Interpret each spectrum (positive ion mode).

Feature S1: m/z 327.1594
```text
103.055|7 "C8H7+"
121.067|7 "C8H9O+"
125.059|6 "C7H9O2+"
131.049|12 "C9H7O+"
133.064|14 "C9H9O+"
135.079|9 "C9H11O+"
137.059|100 "C8H9O2+"
138.064|9
143.050|6 "C10H7O+"
145.066|9 "C10H9O+"
151.076|13 "C9H11O2+"
163.074|27 "C10H11O2+"
169.054|5
175.075|9 "C11H11O2+"
181.049|7 "C9H9O4+"
185.045|6
187.075|5 "C12H11O2+"
189.090|7 "C12H13O2+"
201.045|6
203.059|12
211.067|6
215.062|8
229.073|14
247.086|13
283.122|15
301.134|23
325.159|6
325.201|35
```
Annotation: Composition C20H23O4+; not identified further. Observed at 3.4 min.
Possible structures (probability): Secoisolariciresinol, COc1cc(CC(CO)C(CO)Cc2ccc(O)c(OC)c2)ccc1O as [M+H-2H2O]+ (0.26); CC=Cc1cc(OC)c2c(c1)C(C)C(c1ccc(O)c(OC)c1)O2 as [M+H]+ (0.04); other (0.70)

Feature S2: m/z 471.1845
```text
181.048|12
183.065|5
185.042|9 "C6H10NaO5+"
233.081|5
234.087|21
235.088|6
259.078|9
261.109|5 "C13H18NaO4+"
283.158|8 "C15H23O5+"
285.072|5
441.167|7
469.166|9
471.183|100 "C20H32NaO11+ (precursor)"
```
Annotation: C20H32NaO11+; most likely C20H32O11 as [M+Na]+. No structure assigned. Observed at 2.8 min.
Possible structures for C20H32O11 [M+Na]+ (probability): COc1cc(CCCO)cc(OC)c1OC(CO)COC1OC(CO)C(O)C(O)C1O (in silico) (0.13); COc1cc(OC(CO)COC2OC(CO)C(O)C(O)C2O)c(OC)cc1CCCO (0.04); other (0.83)

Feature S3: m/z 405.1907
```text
107.049|3
123.044|3
124.052|2
131.050|4 "C9H7O+"
133.065|3
137.061|3
145.065|3
149.060|4 "C9H9O2+"
152.048|3
161.055|3
163.074|6 "C10H11O2+"
167.070|100 "C9H11O3+"
168.073|10
175.074|3
179.069|3
181.086|6 "C10H13O3+"
187.077|2
193.086|13 "C11H13O3+"
207.100|2
219.101|3
263.108|2
405.191|2 "C22H29O7+ (precursor)"
```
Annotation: Composition C22H29O7+; not identified further. Observed at 3.5 min.

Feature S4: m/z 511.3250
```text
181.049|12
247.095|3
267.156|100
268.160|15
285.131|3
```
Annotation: Composition C26H48NaO8+; not identified further. Observed at 3.4 min.

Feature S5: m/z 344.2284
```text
89.061|45 "C4H9O2+"
105.034|96 "C7H5O+"
106.039|12
125.062|7
133.085|29 "C6H13O3+"
153.057|13 "C8H9O3+"
163.075|100 "C10H11O2+"
164.078|17
177.113|13 "C8H17O4+"
185.073|5
243.052|12
261.066|10
```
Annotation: C14H30O8, seen as [M+NH4]+; assigned to heptaethylene glycol, OCCOCCOCCOCCOCCOCCOCCO. Observed at 2.6 min.
Possible structures for C14H30O8 [M+NH4]+ (probability): heptaethylene glycol, OCCOCCOCCOCCOCCOCCOCCO (0.95); other (0.05)

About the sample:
Source: Homo sapiens
MS platform: maXis
Study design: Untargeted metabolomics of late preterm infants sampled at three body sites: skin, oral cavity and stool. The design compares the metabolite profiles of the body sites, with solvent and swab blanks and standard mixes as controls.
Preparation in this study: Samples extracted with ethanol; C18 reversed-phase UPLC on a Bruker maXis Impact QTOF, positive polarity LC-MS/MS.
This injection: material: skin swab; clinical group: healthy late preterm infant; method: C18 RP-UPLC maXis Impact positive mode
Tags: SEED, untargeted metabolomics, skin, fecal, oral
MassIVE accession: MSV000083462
